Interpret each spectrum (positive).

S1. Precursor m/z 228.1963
81.0701:43[C6H9+ loss of C7H17NO2] 83.0857:39[C6H11+ loss of C7H15NO2] 85.0651:6[C5H9O+ loss of C8H17NO] 93.0700:12[C7H9+ loss of C6H17NO2] 95.0856:100[C7H11+ loss of C6H15NO2] 97.0650:7[C6H9O+ loss of C7H17NO] 97.1013:27[C7H13+ loss of C6H13NO2] 105.0702:7[C8H9+ loss of C5H17NO2] 107.0858:7[C8H11+ loss of C5H15NO2] 109.1013:70[C8H13+ loss of C5H13NO2] 111.0805:11[C7H11O+ loss of C6H15NO] 119.0856:18[C9H11+ loss of C4H15NO2] 123.1167:9[C9H15+ loss of C4H11NO2] 133.1012:20[C10H13+ loss of C3H13NO2] 137.0961:9 147.1169:10[C11H15+ loss of C2H11NO2] 149.1322:8[C11H17+ loss of C2H9NO2] 151.1481:11[C11H19+ loss of C2H7NO2] 175.1483:68[C13H19+ loss of 2 H2O + NH3] 193.1589:29[C13H21O+ loss of H2O + NH3] 211.1701:10[C13H23O2+ loss of NH3] 228.1959:12[precursor]
ID: Ion formula C13H26NO2+; adduct and structure open. Class: Fatty Acyls. Estimated probability 1.00. It comes off at 3.9 min.

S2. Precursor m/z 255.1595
95.0855:3 107.0855:2 109.1013:18[C8H13+ loss of C6H10O4] 111.0805:2 121.1008:1 123.1171:2 125.0962:3 135.0805:5[C9H11O+ loss of C5H12O3] 135.1171:1 137.0960:6[C9H13O+ loss of C5H10O3] 139.0756:13[C8H11O2+ loss of C6H12O2] 149.1327:11[C11H17+ loss of C3H6O4] 151.1124:1 151.1481:12[C11H19+ loss of C3H4O4] 153.0910:3 167.1432:9[C11H19O+ loss of C3H4O3] 175.1480:3 177.1275:2 191.1430:5[C13H19O+ loss of CH2O2 + H2O] 193.1590:3 195.1381:100[C12H19O2+ loss of C2H4O2] 255.1595:10[precursor]
ID: Ion formula C14H23O4+; adduct and structure open. Estimated probability 0.99. It comes off at 3.9 min.

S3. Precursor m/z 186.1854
84.9598:13 85.9634:1 98.9867:2 102.9702:3 116.1071:59[C6H14NO+ loss of C5H10] 116.9978:1 118.9770:1 120.9804:1 121.9667:2 142.0795:1 163.0018:2 186.1853:100[precursor]
ID: Ion C11H24NO+, likely [M+H]+ of C11H23NO; structure open. Estimated probability 0.98. It comes off at 4.5 min.
Candidates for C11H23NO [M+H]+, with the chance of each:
- CCC(C)CNC(=O)C(C)C(C)C (in silico) 0.20
- 3-methyl-N-(2-methylbutyl)pentanamide, CCC(C)CNC(=O)CC(C)CC 0.05
- N-[(2S)-2-methylbutyl]hexanamide, CCCCCC(=O)NCC(C)CC 0.05
- N-pentylhexanamide, CCCCCNC(=O)CCCCC 0.03
- none of these 0.67

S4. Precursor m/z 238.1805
119.0853:3 137.0598:9[C8H9O2+ loss of C6H15N] 137.0962:6[C9H13O+ loss of C5H11NO] 147.0804:4 151.0755:21[C9H11O2+ loss of C5H13N] 165.0912:100[C10H13O2+ loss of C4H11N] 221.1538:46[C14H21O2+ loss of NH3]
ID: Ion formula C14H24NO2+; adduct and structure open. Estimated probability 1.00. It comes off at 4.9 min.

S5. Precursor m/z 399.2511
83.0857:28[C6H11+] 98.9842:17[H4O4P+] 101.0051:2 101.0962:36[C6H13O+] 124.9999:6[C2H6O4P+] 140.9222:1 142.1228:2 143.0106:16[C2H8O5P+] 191.7746:1 199.0730:100[C6H16O5P+] 209.9650:2 225.0885:2[C8H18O5P+ loss of C10H22O2] 243.0999:3[C8H20O6P+ loss of C10H20O] 284.0864:2 299.1620:41[C12H28O6P+ loss of C6H12O] 311.2262:2 399.2498:6[precursor]
ID: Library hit: Tri(butoxyethyl)phosphate; C18H39O7P; [M+H]+; CCCCOCCOP(=O)(OCCOCCCC)OCCOCCCC. (Organic acids and derivatives > Organic phosphoric acids and derivatives). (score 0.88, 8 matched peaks). It comes off at 5.2 min.

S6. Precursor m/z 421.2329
80.9480:2 90.9768:1 141.0885:2[C6H14NaO2+] 146.9818:32[C2H5NaO4P+] 203.0444:6[C6H13NaO4P+] 221.0552:12[C6H15NaO5P+] 275.0645:1 284.1736:1 321.1442:32[C12H27NaO6P+ loss of C6H12O] 375.2114:1 377.2064:1 421.2328:100[precursor]
ID: Ion C18H39NaO7P+, likely [M+Na]+ of C18H39O7P; structure open. Class: Organic phosphoric acids and derivatives. Estimated probability 1.00. It comes off at 5.2 min.
Candidates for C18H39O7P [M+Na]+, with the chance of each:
- Tri(butoxyethyl)phosphate, CCCCOCCOP(=O)(OCCOCCCC)OCCOCCCC 0.14
- none of these 0.86

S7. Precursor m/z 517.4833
79.0543:9[C6H7+] 81.0701:72[C6H9+] 83.0857:34[C6H11+] 93.0699:9[C7H9+] 95.0857:100[C7H11+] 97.1013:44[C7H13+] 105.0698:5[C8H9+] 107.0855:8[C8H11+] 109.1013:63[C8H13+] 111.1169:19[C8H15+] 121.1016:19[C9H13+] 123.1170:32[C9H15+] 135.1169:19[C10H15+] 137.1325:15[C10H17+] 149.1324:7[C11H17+] 151.1482:5[C11H19+] 163.1493:5 165.1636:8[C12H21+] 427.4303:17[C31H55+ loss of H10O5] 445.4409:25[C31H57O+ loss of H8O4] 463.4524:15[C31H59O2+ loss of 3 H2O] 481.4641:9[C31H61O3+ loss of 2 H2O]
ID: Ion C31H65O5+, likely [M+H]+ of C31H64O5; structure open. Class: Fatty Acyls. Estimated probability 0.97. It comes off at 5.8 min.

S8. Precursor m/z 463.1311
84.1161:1 91.0574:17[C4H11S+] 114.0734:2 149.0450:6 167.0555:17 169.0349:2 223.0640:54 225.0430:55 227.0228:10 266.9997:2 268.9782:3 281.0497:8 283.0305:8 285.0103:12 297.0828:5 299.0620:100[C16H9F2N2O2+ loss of C7H13FOS] 303.0211:3 355.0698:16 359.0292:5[C17H9F2N2O3S+ loss of C6H13F] 371.1028:3 373.0791:1
ID: Ion formula C23H22F3N2O3S+; adduct and structure open. Estimated probability 0.92. It comes off at 6.4 min.

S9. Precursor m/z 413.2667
90.9767:11 171.9988:4 189.0157:7[C8H6NaO4+] 301.1413:18[C16H22NaO4+ loss of C8H16] 413.2654:100[precursor]
ID: Ion C24H38NaO4+, likely [M+Na]+ of C24H38O4; structure open. Class: Benzene and substituted derivatives. Estimated probability 0.91. It comes off at 9.0 min.
Candidates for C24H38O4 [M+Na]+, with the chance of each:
- Dioctyl Phthalate, CCCCCCCCOC(=O)c1ccccc1C(=O)OCCCCCCCC 0.38
- Diisooctyl phthalate, CC(C)CCCCCOC(=O)c1ccccc1C(=O)OCCCCCC(C)C 0.12
- CCCCCCC(C)OC(=O)c1ccccc1C(=O)OC(C)CCCCCC 0.04
- bis(2-methylheptyl) benzene-1,2-dicarboxylate, CCCCCC(C)COC(=O)c1ccccc1C(=O)OCC(C)CCCCC 0.04
- none of these 0.42

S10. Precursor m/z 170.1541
111.0914:2 111.1169:19[C8H15+ loss of C2H5NO] 128.1434:100[C8H18N+ loss of C2H2O] 170.1540:81[precursor]
ID: Ion C10H20NO+, likely [M+H]+ of C10H19NO; structure open. Estimated probability 0.90. It comes off at 9.6 min.
Candidates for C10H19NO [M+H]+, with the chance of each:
- N-oct-7-enylacetamide, C=CCCCCCCNC(C)=O 0.30
- none of these 0.70

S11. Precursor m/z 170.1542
100.0748:1 111.0549:1 111.0914:1 111.1169:21[C8H15+ loss of C2H5NO] 128.1434:100[C8H18N+ loss of C2H2O] 170.1540:87[precursor]
ID: Ion C10H20NO+, likely [M+H]+ of C10H19NO; structure open. Estimated probability 0.92. It comes off at 11.1 min.

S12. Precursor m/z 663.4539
179.1311:2 327.0786:23 357.0262:2 376.0053:2 383.1409:40[C22H24O4P+] 439.1432:3 439.2036:67[C26H32O4P+] 495.2657:100[C30H40O4P+ loss of C12H24] 551.3293:48[C34H48O4P+ loss of C8H16] 607.3920:33[C38H56O4P+ loss of C4H8] 663.4471:9[precursor]
ID: Tris(2,4-di-tert-butylphenyl)phosphate, C42H63O4P, [M+H]+, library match (level 2). SMILES CC(C)(C)c1ccc(OP(=O)(Oc2ccc(C(C)(C)C)cc2C(C)(C)C)Oc2ccc(C(C)(C)C)cc2C(C)(C)C)c(C(C)(C)C)c1. Class: Organic acids and derivatives / Organic phosphoric acids and derivatives. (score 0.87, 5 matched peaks). It comes off at 11.8 min.

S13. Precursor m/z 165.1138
83.0606:16[C4H7N2+ loss of C4H6N2] 101.0258:1 107.0605:84[C6H7N2+ loss of C2H6N2] 123.0916:4 124.0871:37[C6H10N3+ loss of C2H3N] 125.0710:2 147.0920:2 148.0870:100[C8H10N3+ loss of NH3] 165.1138:55[precursor]
ID: Ion formula C8H13N4+; adduct and structure open. Estimated probability 1.00. It comes off at 13.7 min.

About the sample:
Instrument: Q Exactive
Run type: blank
Dataset: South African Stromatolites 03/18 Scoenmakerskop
